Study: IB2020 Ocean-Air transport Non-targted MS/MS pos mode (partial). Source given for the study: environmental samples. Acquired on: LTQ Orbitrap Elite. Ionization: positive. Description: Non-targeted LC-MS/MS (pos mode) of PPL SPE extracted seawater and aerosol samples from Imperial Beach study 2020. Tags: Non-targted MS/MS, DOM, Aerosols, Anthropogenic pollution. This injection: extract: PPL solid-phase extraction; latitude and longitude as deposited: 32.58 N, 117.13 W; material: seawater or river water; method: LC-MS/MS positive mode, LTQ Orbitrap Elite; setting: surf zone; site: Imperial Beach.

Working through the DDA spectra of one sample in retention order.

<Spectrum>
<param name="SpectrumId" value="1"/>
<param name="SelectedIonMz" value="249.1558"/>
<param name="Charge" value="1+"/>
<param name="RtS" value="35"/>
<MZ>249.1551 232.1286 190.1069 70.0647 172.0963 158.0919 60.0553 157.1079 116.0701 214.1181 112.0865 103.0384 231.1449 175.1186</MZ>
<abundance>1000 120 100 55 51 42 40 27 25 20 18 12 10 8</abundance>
<annotation>"C9H21N4O4+ precursor" "C9H18N3O4+ (NH3 lost)" "C8H16NO4+ (CH5N3 lost)" "C4H8N+" "" "C6H12N3O2+ (C3H9NO2 lost)" "" "C6H13N4O+ (C3H8O3 lost)" "C5H10NO2+" "" "C5H10N3+" "" "" ""</annotation>
</Spectrum>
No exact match. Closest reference: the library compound, CCCOC(=O)C(N)CCCN=C(N)N ([M+H]+ 217.1659), shifted by +31.9898 (+O2). (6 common, 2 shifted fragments) Ion C9H21N4O4+, neutral C9H20N4O4. Probably two more oxygens; the site is not known. Treat the relationship as a lead only.

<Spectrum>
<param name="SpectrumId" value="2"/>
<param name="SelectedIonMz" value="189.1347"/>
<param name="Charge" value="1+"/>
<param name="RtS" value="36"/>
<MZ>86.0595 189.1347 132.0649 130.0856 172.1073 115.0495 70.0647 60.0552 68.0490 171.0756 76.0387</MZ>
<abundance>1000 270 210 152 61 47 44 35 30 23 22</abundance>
<annotation>"C4H8NO+" "C7H17N4O2+ precursor" "" "C6H12NO2+ (CH5N3 lost)" "C7H14N3O2+ (NH3 lost)" "C4H7N2O2+ (C3H10N2 lost)" "C4H8N+" "" "" "" ""</annotation>
</Spectrum>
Likely formula C7H16N4O2 ([M+H]+, ion C7H17N4O2+). Class: Carboxylic acids and derivatives.
Candidates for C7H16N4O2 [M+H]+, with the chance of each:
- Homoarginine, N=C(N)NCCCCC(N)C(=O)O 0.34
- Arginine methyl ester, COC(=O)C(N)CCCN=C(N)N 0.03
- not listed 0.63

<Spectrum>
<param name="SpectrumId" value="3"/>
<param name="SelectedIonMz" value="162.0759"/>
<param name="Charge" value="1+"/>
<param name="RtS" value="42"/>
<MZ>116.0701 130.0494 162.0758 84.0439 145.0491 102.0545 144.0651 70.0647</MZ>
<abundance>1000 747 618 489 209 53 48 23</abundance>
<annotation>"C5H10NO2+ (CH2O2 lost)" "C5H8NO3+ (CH4O lost)" "C6H12NO4+ precursor" "C4H6NO+ (C2H6O3 lost)" "C6H9O4+ (NH3 lost)" "C4H8NO2+ (piece *CCC(N)C(=O)O)" "C6H10NO3+ (H2O lost)" ""</annotation>
</Spectrum>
[M+H]+ of Glutamic acid gamma methyl ester (C6H11NO4); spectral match. COC(=O)CCC(N)C(=O)O

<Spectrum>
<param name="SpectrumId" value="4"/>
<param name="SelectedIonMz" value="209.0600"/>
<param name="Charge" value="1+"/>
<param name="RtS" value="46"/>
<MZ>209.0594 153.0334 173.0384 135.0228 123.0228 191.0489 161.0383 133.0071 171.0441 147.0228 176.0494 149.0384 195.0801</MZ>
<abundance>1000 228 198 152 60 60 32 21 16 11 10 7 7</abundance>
<annotation>"C14H9O2+ precursor" "" "" "" "" "" "" "" "C11H7O2+ (C3H2 lost)" "" "" "" ""</annotation>
</Spectrum>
Precursor ion composition C14H9O2+; no structure assigned.

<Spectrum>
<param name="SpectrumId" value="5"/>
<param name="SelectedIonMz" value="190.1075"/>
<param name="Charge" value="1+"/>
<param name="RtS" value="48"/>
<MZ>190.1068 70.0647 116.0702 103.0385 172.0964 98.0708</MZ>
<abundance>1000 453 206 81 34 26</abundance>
<annotation>"C8H16NO4+ precursor" "C4H8N+" "C5H10NO2+ (C3H6O2 lost)" "C4H7O3+ (C4H9NO lost)" "C8H14NO3+ (H2O lost)" ""</annotation>
</Spectrum>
Ion formula C8H16NO4+; adduct and structure open. Class: Carboxylic acids and derivatives.

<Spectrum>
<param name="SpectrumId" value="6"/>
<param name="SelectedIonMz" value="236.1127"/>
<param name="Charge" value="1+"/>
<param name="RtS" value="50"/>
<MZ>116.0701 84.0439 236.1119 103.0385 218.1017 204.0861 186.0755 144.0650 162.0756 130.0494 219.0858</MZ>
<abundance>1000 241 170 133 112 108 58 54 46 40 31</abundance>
<annotation>"C5H10NO2+" "C4H6NO+" "C9H18NO6+ precursor" "C4H7O3+" "C9H16NO5+ (H2O lost)" "C8H14NO5+ (CH4O lost)" "C8H12NO4+ (CH6O2 lost)" "C6H10NO3+ (C3H8O3 lost)" "C6H12NO4+ (C3H6O2 lost)" "C5H8NO3+" ""</annotation>
</Spectrum>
Ion formula C9H18NO6+; adduct and structure open. Class: Carboxylic acids and derivatives.

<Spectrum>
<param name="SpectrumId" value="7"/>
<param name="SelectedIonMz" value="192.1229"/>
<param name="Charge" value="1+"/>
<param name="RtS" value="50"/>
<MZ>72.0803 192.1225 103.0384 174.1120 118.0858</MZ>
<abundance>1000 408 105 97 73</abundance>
<annotation>"C4H10N+" "C8H18NO4+ precursor" "C4H7O3+ (C4H11NO lost)" "C8H16NO3+ (H2O lost)" "C5H12NO2+ (C3H6O2 lost)"</annotation>
</Spectrum>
Likely formula C8H17NO4 ([M+H]+, ion C8H18NO4+). Class: Carboxylic acids and derivatives.
Candidates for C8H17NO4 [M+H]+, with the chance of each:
- 2,3-dihydroxypropyl (2S)-2-amino-3-methylbutanoate, CC(C)C(N)C(=O)OCC(O)CO 0.36
- CC(C)C(N)C(=O)OC(CO)CO (in silico) 0.04
- not listed 0.60

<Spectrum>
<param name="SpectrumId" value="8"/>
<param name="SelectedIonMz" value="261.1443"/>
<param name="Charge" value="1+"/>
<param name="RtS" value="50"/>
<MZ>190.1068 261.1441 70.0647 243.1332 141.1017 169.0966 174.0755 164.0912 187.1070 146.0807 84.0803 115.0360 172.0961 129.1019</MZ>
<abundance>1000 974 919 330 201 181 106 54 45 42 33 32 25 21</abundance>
<annotation>"C8H16NO4+ (C3H5NO lost)" "C11H21N2O5+ precursor" "C4H8N+" "C11H19N2O4+ (H2O lost)" "C7H13N2O+" "C8H13N2O2+ (C3H8O3 lost)" "C7H12NO4+ (C4H9NO lost)" "C6H14NO4+ (C5H7NO lost)" "C8H15N2O3+ (C3H6O2 lost)" "C6H12NO3+" "" "" "" ""</annotation>
</Spectrum>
Likely formula C11H20N2O5 ([M+H]+, ion C11H21N2O5+).
Candidates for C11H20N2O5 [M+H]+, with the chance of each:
- CC(NC(=O)C1CCCN1)C(=O)OCC(O)CO (in silico) 0.09
- CC(N)C(=O)N1CCCC1C(=O)OCC(O)CO (in silico) 0.03
- not listed 0.88

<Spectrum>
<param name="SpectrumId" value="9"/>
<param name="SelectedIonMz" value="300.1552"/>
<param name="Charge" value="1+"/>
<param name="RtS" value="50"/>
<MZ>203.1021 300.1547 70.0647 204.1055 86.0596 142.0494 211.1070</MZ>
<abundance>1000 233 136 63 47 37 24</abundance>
<annotation>"C8H15N2O4+ (C5H7NO lost)" "C13H22N3O5+ precursor" "C4H8N+" "" "C4H8NO+" "" ""</annotation>
</Spectrum>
Likely formula C13H21N3O5 ([M+H]+, ion C13H22N3O5+).
Candidates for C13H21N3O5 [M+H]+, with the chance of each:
- CC(NC(=O)C1CC(O)CN1C(=O)C1CCCN1)C(=O)O (in silico) 0.21
- not listed 0.79

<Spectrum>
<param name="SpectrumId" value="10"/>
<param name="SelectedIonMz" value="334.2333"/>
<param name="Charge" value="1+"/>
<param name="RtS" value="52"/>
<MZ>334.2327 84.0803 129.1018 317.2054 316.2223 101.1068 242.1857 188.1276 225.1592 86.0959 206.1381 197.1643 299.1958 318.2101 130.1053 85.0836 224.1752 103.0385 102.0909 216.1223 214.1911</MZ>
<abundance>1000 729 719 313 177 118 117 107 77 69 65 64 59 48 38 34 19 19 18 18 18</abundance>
<annotation>"C15H32N3O5+ precursor" "C5H10N+" "C6H13N2O+" "C15H29N2O5+ (NH3 lost)" "C15H30N3O4+ (H2O lost)" "C5H13N2+" "C12H24N3O2+ (C3H8O3 lost)" "C9H18NO3+" "C12H21N2O2+" "C5H12N+" "C9H20NO4+" "C11H21N2O+" "C15H27N2O4+ (H2O + NH3 lost)" "" "" "" "" "" "" "" ""</annotation>
</Spectrum>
Likely formula C15H31N3O5 ([M+H]+, ion C15H32N3O5+).

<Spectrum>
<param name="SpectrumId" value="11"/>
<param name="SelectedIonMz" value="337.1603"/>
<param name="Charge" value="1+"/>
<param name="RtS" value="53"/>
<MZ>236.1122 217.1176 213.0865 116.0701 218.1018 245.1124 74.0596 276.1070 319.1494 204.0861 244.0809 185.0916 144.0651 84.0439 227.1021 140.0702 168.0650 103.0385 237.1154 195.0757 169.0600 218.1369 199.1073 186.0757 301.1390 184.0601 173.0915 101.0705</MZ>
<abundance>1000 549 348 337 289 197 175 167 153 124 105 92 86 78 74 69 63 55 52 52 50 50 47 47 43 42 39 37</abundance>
<annotation>"C9H18NO6+" "C9H17N2O4+" "" "C5H10NO2+" "C9H16NO5+" "C10H17N2O5+ (C3H8O3 lost)" "C3H8NO+" "C11H18NO7+ (C2H7NO lost)" "C13H23N2O7+ (H2O lost)" "C8H14NO5+" "C10H14NO6+ (C3H11NO2 lost)" "C8H13N2O3+" "C6H10NO3+" "C4H6NO+" "C10H15N2O4+" "C7H10NO2+" "C8H10NO3+" "C4H7O3+" "" "" "C7H9N2O3+" "C10H20NO4+" "C9H15N2O3+" "C8H12NO4+" "C13H21N2O6+ (2 H2O lost)" "C8H10NO4+" "" ""</annotation>
</Spectrum>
Likely formula C13H24N2O8 ([M+H]+, ion C13H25N2O8+). Class: Carboxylic acids and derivatives.
Candidates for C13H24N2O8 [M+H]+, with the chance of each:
- COC(=O)CCC(NC(=O)C(N)C(C)O)C(=O)OCC(O)CO (in silico) 0.16
- not listed 0.84

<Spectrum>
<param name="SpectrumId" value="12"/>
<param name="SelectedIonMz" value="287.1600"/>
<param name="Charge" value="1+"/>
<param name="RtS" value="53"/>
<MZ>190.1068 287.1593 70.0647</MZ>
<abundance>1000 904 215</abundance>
<annotation>"C8H16NO4+ (C5H7NO lost)" "C13H23N2O5+ precursor" "C4H8N+"</annotation>
</Spectrum>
Tentative composition C13H23N2O5+.

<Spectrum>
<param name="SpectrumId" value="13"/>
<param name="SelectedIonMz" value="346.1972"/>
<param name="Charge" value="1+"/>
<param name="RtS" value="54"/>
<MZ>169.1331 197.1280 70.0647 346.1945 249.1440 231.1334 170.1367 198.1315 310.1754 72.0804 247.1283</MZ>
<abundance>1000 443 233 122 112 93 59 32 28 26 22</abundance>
<annotation>"C9H17N2O+" "C10H17N2O2+" "C4H8N+" "C15H28N3O6+ precursor" "C10H21N2O5+ (C5H7NO lost)" "C10H19N2O4+" "" "" "" "" ""</annotation>
</Spectrum>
Likely formula C15H27N3O6 ([M+H]+, ion C15H28N3O6+).
Candidates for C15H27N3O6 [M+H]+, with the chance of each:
- CC(C)C(NC(=O)C1CCCN1)C(=O)NCC(=O)OCC(O)CO (in silico) 0.12
- not listed 0.88

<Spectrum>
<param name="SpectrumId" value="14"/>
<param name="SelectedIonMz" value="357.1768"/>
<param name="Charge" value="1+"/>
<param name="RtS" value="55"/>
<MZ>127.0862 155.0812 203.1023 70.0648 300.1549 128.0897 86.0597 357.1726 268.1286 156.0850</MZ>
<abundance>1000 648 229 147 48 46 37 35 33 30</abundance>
<annotation>"C6H11N2O+" "C7H11N2O2+" "C8H15N2O4+" "C4H8N+" "C13H22N3O5+ (C2H3NO lost)" "" "" "C15H25N4O6+ precursor" "" ""</annotation>
</Spectrum>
Likely formula C15H24N4O6 ([M+H]+, ion C15H25N4O6+).

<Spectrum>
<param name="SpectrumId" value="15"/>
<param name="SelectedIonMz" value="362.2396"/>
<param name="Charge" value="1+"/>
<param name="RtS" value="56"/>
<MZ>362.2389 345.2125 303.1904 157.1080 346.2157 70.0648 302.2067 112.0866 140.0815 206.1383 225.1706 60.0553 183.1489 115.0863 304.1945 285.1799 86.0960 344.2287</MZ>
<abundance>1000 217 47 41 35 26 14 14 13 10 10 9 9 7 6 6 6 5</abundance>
<annotation>"C15H32N5O5+ precursor" "C15H29N4O5+ (NH3 lost)" "C14H27N2O5+ (CH5N3 lost)" "C6H13N4O+" "" "C4H8N+" "C14H28N3O4+ (CH4N2O lost)" "C5H10N3+" "C6H10N3O+" "C9H20NO4+" "C11H21N4O+" "" "C10H19N2O+" "" "" "" "" ""</annotation>
</Spectrum>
Likely formula C15H31N5O5 ([M+H]+, ion C15H32N5O5+). Class: Carboxylic acids and derivatives.

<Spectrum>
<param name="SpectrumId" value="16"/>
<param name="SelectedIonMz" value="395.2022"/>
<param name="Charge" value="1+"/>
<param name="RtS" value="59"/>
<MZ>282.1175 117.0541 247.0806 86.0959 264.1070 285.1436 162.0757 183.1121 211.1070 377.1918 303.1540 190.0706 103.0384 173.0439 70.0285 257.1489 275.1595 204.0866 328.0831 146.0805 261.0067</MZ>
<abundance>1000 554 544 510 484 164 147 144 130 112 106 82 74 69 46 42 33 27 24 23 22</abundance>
<annotation>"C10H20NO8+" "C5H9O3+" "C10H15O7+" "C5H12N+" "C10H18NO7+" "C13H21N2O5+" "C6H12NO4+" "C9H15N2O2+" "C10H15N2O3+" "" "C13H23N2O6+ (C3H8O3 lost)" "C7H12NO5+" "C4H7O3+" "C7H9O5+" "C3H4NO+" "C12H21N2O4+" "" "" "" "" ""</annotation>
</Spectrum>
Likely formula C16H30N2O9 ([M+H]+, ion C16H31N2O9+).
Candidates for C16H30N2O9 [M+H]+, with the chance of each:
- CC(C)CC(N)C(=O)NC(CC(=O)OCC(O)CO)C(=O)OCC(O)CO (in silico) 0.13
- CCC(C)C(N)C(=O)NC(CC(=O)OCC(O)CO)C(=O)OCC(O)CO (in silico) 0.03
- not listed 0.84

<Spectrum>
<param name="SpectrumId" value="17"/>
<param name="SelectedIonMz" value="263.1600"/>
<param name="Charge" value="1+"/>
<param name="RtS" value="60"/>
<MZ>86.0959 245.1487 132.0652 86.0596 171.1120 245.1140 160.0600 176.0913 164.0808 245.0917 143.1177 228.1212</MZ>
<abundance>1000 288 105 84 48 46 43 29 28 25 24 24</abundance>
<annotation>"C5H12N+" "C11H21N2O4+ (H2O lost)" "C5H10NO3+" "C4H8NO+" "C8H15N2O2+ (C3H8O3 lost)" "" "C6H10NO4+" "" "" "" "" ""</annotation>
</Spectrum>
Likely formula C11H22N2O5 ([M+H]+, ion C11H23N2O5+). Class: Carboxylic acids and derivatives.
Candidates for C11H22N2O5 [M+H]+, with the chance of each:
- CCC(C)C(N)C(=O)NCC(=O)OCC(O)CO (in silico) 0.08
- CC(C)CC(N)C(=O)NCC(=O)OCC(O)CO (in silico) 0.06
- not listed 0.86

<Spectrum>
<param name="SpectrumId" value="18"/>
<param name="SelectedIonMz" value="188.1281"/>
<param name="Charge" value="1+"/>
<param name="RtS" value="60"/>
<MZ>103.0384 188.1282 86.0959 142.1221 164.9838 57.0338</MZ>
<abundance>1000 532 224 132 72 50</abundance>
<annotation>"C4H7O3+ (C5H11N lost)" "C9H18NO3+ precursor" "C5H12N+" "C8H16NO+ (CH2O2 lost)" "" "C3H5O+"</annotation>
</Spectrum>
Ion formula C9H18NO3+; adduct and structure open.

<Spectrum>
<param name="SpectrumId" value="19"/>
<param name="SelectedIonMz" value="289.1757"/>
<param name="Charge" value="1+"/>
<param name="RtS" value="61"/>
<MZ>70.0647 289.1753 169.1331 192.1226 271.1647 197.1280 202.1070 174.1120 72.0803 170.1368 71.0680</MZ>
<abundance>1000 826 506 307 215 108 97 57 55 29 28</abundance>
<annotation>"C4H8N+" "C13H25N2O5+ precursor" "C9H17N2O+" "C8H18NO4+ (C5H7NO lost)" "C13H23N2O4+ (H2O lost)" "C10H17N2O2+ (C3H8O3 lost)" "C9H16NO4+ (C4H9NO lost)" "C8H16NO3+" "C4H10N+" "" ""</annotation>
</Spectrum>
Likely formula C13H24N2O5 ([M+H]+, ion C13H25N2O5+). Class: Carboxylic acids and derivatives.
Candidates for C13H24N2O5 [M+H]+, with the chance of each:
- CC(C)C(NC(=O)C1CCCN1)C(=O)OCC(O)CO (in silico) 0.22
- not listed 0.78

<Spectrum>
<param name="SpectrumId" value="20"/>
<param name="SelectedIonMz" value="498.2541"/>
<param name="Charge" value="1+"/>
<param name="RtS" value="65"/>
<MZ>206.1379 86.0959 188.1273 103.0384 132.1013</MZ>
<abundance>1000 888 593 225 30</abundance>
<annotation>"C9H20NO4+" "" "C9H18NO3+" "C4H7O3+" ""</annotation>
</Spectrum>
Level 4: C21H40NO12+.
